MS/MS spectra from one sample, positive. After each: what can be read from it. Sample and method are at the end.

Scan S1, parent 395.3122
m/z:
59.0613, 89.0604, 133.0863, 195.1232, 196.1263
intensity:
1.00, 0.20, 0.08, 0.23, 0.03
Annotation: Ion formula C19H43N2O6+; adduct and structure open. This ion alone may not settle the call. RT = 2.1 min

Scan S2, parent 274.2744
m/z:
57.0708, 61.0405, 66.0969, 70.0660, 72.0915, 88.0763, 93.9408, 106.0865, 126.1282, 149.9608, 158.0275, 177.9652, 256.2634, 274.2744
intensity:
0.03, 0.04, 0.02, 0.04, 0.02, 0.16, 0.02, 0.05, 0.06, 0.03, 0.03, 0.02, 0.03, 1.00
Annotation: Ion formula C16H36NO2+; adduct and structure open. RT = 10.5 min.
Possible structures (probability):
- Palmitic acid, CCCCCCCCCCCCCCCC(=O)O as [M+NH4]+ 30%
- Lauryldiethanolamine, CCCCCCCCCCCCN(CCO)CCO as [M+H]+ 20%
- not listed 50%

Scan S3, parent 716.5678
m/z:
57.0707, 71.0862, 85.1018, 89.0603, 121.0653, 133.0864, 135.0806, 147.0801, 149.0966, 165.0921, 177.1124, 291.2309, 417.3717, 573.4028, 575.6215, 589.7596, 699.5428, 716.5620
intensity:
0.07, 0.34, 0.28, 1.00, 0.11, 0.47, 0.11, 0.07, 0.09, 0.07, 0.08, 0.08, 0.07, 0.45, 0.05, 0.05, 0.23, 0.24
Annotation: Assigned ions: 573.4028 C31H57O9+, 85.1018 C6H13+, 71.0862 C5H11+. Ion formula C40H78NO9+; adduct and structure open. Likely class: Phenol ethers. RT = 4.3 min

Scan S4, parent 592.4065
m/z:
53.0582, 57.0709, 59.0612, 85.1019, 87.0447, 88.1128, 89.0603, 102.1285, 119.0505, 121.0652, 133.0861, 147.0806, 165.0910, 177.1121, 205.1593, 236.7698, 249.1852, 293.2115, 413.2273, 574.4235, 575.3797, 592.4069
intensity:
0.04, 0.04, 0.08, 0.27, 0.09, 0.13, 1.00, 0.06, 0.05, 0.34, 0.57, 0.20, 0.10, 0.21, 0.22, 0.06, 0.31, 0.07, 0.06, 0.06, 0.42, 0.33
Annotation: Ion formula C30H58NO10+; adduct and structure open. Likely class: Phenol ethers. RT = 1.1 min

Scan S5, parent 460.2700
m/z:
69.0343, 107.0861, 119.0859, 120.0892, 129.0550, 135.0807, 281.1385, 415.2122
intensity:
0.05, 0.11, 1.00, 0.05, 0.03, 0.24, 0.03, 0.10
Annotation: Fragments: 135.0807 C9H11O+, 119.0859 C9H11+, 107.0861 C8H11+. Formula only (level 4): ion C26H38NO6+; adduct uncertain. RT = 0.9 min

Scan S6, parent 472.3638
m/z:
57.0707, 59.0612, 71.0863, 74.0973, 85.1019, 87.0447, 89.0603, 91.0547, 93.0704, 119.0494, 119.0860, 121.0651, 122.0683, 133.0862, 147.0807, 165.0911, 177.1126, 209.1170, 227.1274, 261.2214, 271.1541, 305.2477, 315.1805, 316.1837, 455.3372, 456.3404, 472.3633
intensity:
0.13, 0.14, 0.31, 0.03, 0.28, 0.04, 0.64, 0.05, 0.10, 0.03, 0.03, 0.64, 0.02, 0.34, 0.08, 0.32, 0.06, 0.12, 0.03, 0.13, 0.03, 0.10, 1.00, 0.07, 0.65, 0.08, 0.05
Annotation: C26H50NO6+; most likely C26H46O6 as [M+NH4]+. No structure assigned. Likely class: Benzene and substituted derivatives. RT = 1.6 min.
Possible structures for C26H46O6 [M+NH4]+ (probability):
- CCCCCCCC(C)(C)c1ccc(OCCOCCOCCOCCOCCO)cc1 (in silico) 7%
- CCCCCCCCCCc1ccc(OCCOCCOCCOCCOCCO)cc1 (in silico) 6%
- not listed 87%

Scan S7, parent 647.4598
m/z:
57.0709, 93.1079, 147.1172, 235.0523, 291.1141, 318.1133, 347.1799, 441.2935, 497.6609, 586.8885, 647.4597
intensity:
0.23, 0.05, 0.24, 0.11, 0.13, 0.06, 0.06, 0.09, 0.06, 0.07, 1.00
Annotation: C42H64O3P+; most likely C42H63O3P as [M+H]+. No structure assigned. Likely class: Benzene and substituted derivatives. RT = 11.5 min.
Possible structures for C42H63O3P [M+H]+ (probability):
- Irgafos 168, CC(C)(C)c1ccc(OP(Oc2ccc(C(C)(C)C)cc2C(C)(C)C)Oc2ccc(C(C)(C)C)cc2C(C)(C)C)c(C(C)(C)C)c1 30%
- tris(3,5-ditert-butylphenyl) phosphite, CC(C)(C)c1cc(OP(Oc2cc(C(C)(C)C)cc(C(C)(C)C)c2)Oc2cc(C(C)(C)C)cc(C(C)(C)C)c2)cc(C(C)(C)C)c1 7%
- not listed 63%

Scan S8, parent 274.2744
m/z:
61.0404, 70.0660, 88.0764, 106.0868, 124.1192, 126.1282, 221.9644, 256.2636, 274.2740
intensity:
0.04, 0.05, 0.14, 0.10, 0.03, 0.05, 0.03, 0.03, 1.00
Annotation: Ion formula C16H36NO2+; adduct and structure open. Likely class: Fatty Acyls. RT = 8.3 min

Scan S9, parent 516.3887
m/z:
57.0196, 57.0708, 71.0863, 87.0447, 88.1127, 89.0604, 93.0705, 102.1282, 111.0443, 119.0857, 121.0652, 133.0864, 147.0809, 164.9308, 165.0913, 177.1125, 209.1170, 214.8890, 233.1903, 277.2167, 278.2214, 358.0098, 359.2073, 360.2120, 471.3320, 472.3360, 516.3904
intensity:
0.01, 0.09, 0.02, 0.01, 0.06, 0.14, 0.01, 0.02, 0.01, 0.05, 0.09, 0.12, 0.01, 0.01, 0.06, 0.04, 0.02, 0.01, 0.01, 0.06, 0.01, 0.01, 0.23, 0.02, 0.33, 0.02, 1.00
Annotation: C28H54NO7+; most likely C28H50O7 as [M+NH4]+. No structure assigned. RT = 1.3 min.
Possible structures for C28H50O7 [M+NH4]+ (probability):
- CCCCCCCCCCc1ccc(OCCOCCOCCOCCOCCOCCO)cc1 7%
- CCOCCOCCOCCOCCOCCOCCOc1ccc(C(C)(C)CC(C)(C)C)cc1 (in silico) 6%
- not listed 87%

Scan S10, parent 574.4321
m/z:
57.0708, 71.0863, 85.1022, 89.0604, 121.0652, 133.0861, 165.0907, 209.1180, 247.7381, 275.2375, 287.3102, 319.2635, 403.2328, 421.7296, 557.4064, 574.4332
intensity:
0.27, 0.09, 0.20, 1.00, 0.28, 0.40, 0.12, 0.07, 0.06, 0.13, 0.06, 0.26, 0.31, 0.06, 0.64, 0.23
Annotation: C31H60NO8+; most likely C31H56O8 as [M+NH4]+. No structure assigned. RT = 1.8 min.
Possible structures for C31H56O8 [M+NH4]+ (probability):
- CCCCCCCCCCCc1ccc(OCCOCCOCCOCCOCCOCCOCCO)cc1 (in silico) 15%
- not listed 85%

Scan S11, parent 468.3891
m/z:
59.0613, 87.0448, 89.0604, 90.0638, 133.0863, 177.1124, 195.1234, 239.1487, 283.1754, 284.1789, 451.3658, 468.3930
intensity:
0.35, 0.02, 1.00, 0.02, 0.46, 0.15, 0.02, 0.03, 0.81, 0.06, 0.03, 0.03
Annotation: C24H54NO7+; most likely C24H50O7 as [M+NH4]+. No structure assigned. Likely class: Organooxygen compounds. RT = 1.7 min.
Possible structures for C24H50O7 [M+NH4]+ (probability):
- Hexaethylene glycol monododecyl ether, CCCCCCCCCCCCOCCOCCOCCOCCOCCOCCO 18%
- CCCCCCCCCCC(C)OCCOCCOCCOCCOCCOCCO (in silico) 5%
- CC(C)CC(C)CC(CC(C)C)OCCOCCOCCOCCOCCOCCO 4%
- not listed 73%

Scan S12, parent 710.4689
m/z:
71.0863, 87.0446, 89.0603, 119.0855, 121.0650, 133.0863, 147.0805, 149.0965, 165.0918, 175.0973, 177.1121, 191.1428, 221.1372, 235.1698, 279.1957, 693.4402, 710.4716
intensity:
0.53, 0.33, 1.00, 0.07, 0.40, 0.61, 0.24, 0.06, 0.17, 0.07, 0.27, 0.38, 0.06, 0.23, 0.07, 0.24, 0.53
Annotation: C35H68NO13+; most likely C35H64O13 as [M+NH4]+. No structure assigned. RT = 1.0 min.
Possible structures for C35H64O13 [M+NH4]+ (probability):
- CCC(C)(C)c1ccc(OCCOCCOCCOCCOCCOCCOCCOCCOCCOCCOCCOCCO)cc1 (in silico) 19%
- not listed 81%

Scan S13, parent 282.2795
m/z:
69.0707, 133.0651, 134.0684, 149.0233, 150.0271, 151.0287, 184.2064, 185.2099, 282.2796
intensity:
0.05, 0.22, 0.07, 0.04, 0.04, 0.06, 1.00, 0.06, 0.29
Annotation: Ion formula C18H36NO+; adduct and structure open. May be an in-source fragment. RT = 1.1 min

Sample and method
Species: Homo sapiens
Material: plasma
Method: positive mode (ESI+)
Extract: chloroform/methanol (2:1)
Data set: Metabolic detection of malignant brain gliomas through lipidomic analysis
Keywords: Malignant brain gliomas, Lipidomics
